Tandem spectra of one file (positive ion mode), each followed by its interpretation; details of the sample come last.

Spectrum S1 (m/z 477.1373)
477.1367,1.000 C21H26NaO11+ precursor
433.1465,0.501 C20H26NaO9+ (loss of CO2)
355.0996,0.411 C14H20NaO9+
311.1097,0.225 C13H20NaO7+
229.1792,0.179
229.0848,0.146
211.1690,0.128 C13H23O2+
391.1349,0.113 C18H24NaO8+ (loss of C3H2O3)
271.0432,0.075 C9H12NaO8+
269.0994,0.046 C11H18NaO6+
169.1222,0.041 C10H17O2+
227.0522,0.040 C8H12NaO6+
165.0910,0.029 C10H13O2+
105.0334,0.024 C7H5O+
311.1425,0.022
123.1166,0.022 C9H15+
373.1275,0.019
175.1474,0.018
What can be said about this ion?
Likely formula C21H26O11 ([M+Na]+, ion C21H26NaO11+). Confidence 0.95. Eluted at 5.7 min.
Possible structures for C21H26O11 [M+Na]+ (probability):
  0.15 CC(=CCOC(=O)c1ccccc1)COC1OC(COC(=O)CC(=O)O)C(O)C(O)C1O (in silico)
  0.85 other

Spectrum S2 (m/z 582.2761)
81.0704,1.000 C6H9+
137.1325,0.636 C10H17+
105.0185,0.395 C3H5O4+
127.0391,0.325 C6H7O3+
145.0494,0.275 C6H9O4+
85.0289,0.213 C4H5O2+
231.0497,0.184 C9H11O7+
249.0602,0.133 C9H13O8+
95.0860,0.109 C7H11+
97.0287,0.098 C5H5O2+
159.0287,0.052 C6H7O5+
109.0288,0.050 C6H5O2+
335.1744,0.046
87.0082,0.044 C3H3O3+
335.1360,0.036
69.0341,0.033
82.9167,0.027
99.0445,0.027
What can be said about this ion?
Likely formula C25H40O14 ([M+NH4]+, ion C25H44NO14+). Confidence 0.99. Eluted at 5.7 min.

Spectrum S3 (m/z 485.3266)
485.3257,1.000 C30H45O5+ precursor
203.1430,0.272 C14H19O+
187.1483,0.184 C14H19+
467.3165,0.146 C30H43O4+ (loss of H2O)
95.0860,0.124 C7H11+
119.0854,0.111 C9H11+
95.0496,0.107 C6H7O+
201.1636,0.098 C15H21+
189.1637,0.098 C14H21+
217.1582,0.083 C15H21O+
121.1013,0.082 C9H13+
421.3107,0.081 C29H41O2+ (loss of CH2O2 + H2O)
205.1592,0.080 C14H21O+
215.1427,0.076 C15H19O+
173.1320,0.072 C13H17+
109.1014,0.066 C8H13+
231.1746,0.065 C16H23O+
159.1165,0.062 C12H15+
What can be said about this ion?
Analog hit: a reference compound | C=C(C)C1CCC2(C(=O)O)CCC3(C)C(CCC4C5(C)CCC(=O)C(C)(C)C5C(O)CC43C)C12 | [M+H]+ | delta +13.9793 | +O -H2. (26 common, 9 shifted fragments) Ion C30H45O5+, neutral C30H44O5. The formula is firmer than the structure. Eluted at 5.8 min.

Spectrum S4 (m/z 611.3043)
611.3010,1.000 C29H48NaO12+ precursor
345.2391,0.542 C20H34NaO3+
347.2543,0.475 C20H36NaO3+
567.3170,0.434 C28H48NaO10+ (loss of CO2)
289.0519,0.384 C9H14NaO9+
363.2512,0.283
287.0547,0.248 C15H11O6+
335.1666,0.200 C13H28NaO8+
356.0686,0.097
335.2097,0.089
525.3091,0.069
56.0067,0.058
179.0389,0.057
165.1390,0.056
335.2939,0.054
126.8635,0.049
57.9448,0.041
Annotation?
Likely formula C29H48O12 ([M+Na]+, ion C29H48NaO12+). Confidence 0.93. Eluted at 5.9 min.

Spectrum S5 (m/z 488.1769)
127.0390,1.000 C6H7O3+
231.0495,0.674 C9H11O7+
145.0494,0.673 C6H9O4+
105.0186,0.583 C3H5O4+
85.0289,0.433 C4H5O2+
97.0287,0.376 C5H5O2+
59.0498,0.248 C3H7O+
109.0285,0.225 C6H5O2+
213.0393,0.207 C9H9O6+
159.0279,0.152 C6H7O5+
335.0956,0.112 C13H19O10+
249.0606,0.111 C9H13O8+
99.0444,0.103 C5H7O2+
87.0082,0.093 C3H3O3+
139.0388,0.091 C7H7O3+
81.0342,0.072 C5H5O+
69.0341,0.059 C4H5O+
335.1356,0.051
What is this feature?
Likely formula C21H26O12 ([M+NH4]+, ion C21H30NO12+). Confidence 0.96. Eluted at 5.9 min.

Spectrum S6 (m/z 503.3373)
455.3153,1.000 C29H43O4+ (loss of CH4O2)
255.0650,0.398 C15H11O4+
503.3372,0.132 C30H47O6+ precursor
203.1430,0.102 C14H19O+
187.1488,0.062 C14H19+
421.3093,0.037
217.1584,0.034
201.1639,0.029
467.3164,0.028
449.3048,0.027
95.0860,0.026
213.1646,0.025
205.1574,0.023
173.1332,0.023
133.1013,0.020
135.1165,0.020
Which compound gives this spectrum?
Ion formula C30H47O6+; adduct and structure open. Confidence 1.00. Eluted at 5.9 min.

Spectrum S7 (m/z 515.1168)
407.0580,1.000 C16H16NaO11+
515.1152,0.279 C23H24NaO12+ precursor
363.0677,0.222 C15H16NaO9+
335.1988,0.059
159.0051,0.046 C7H4NaO3+
321.0572,0.041 C13H14NaO8+
271.0424,0.030
471.1225,0.027
Best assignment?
Likely formula C23H24O12 ([M+Na]+, ion C23H24NaO12+). Confidence 0.94. Eluted at 6.3 min.

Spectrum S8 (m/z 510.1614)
91.0546,1.000 C7H7+
127.0390,0.625 C6H7O3+
145.0495,0.441 C6H9O4+
97.0287,0.370 C5H5O2+
85.0289,0.363 C4H5O2+
159.0286,0.280 C6H7O5+
105.0187,0.207 C3H5O4+
86.0968,0.155
109.0287,0.122 C6H5O2+
231.0497,0.110 C9H11O7+
99.0445,0.088 C5H7O2+
69.0342,0.067 C4H5O+
87.0080,0.062 C3H3O3+
147.0290,0.052 C5H7O5+
81.0339,0.050 C5H5O+
213.0385,0.041 C9H9O6+
229.0792,0.037
300.1252,0.037
Annotation?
Likely formula C23H24O12 ([M+NH4]+, ion C23H28NO12+). Confidence 0.99. Eluted at 6.3 min.

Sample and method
Species: Platycodon grandiflorus
Acquired on: Orbitrap Fusion
Sample: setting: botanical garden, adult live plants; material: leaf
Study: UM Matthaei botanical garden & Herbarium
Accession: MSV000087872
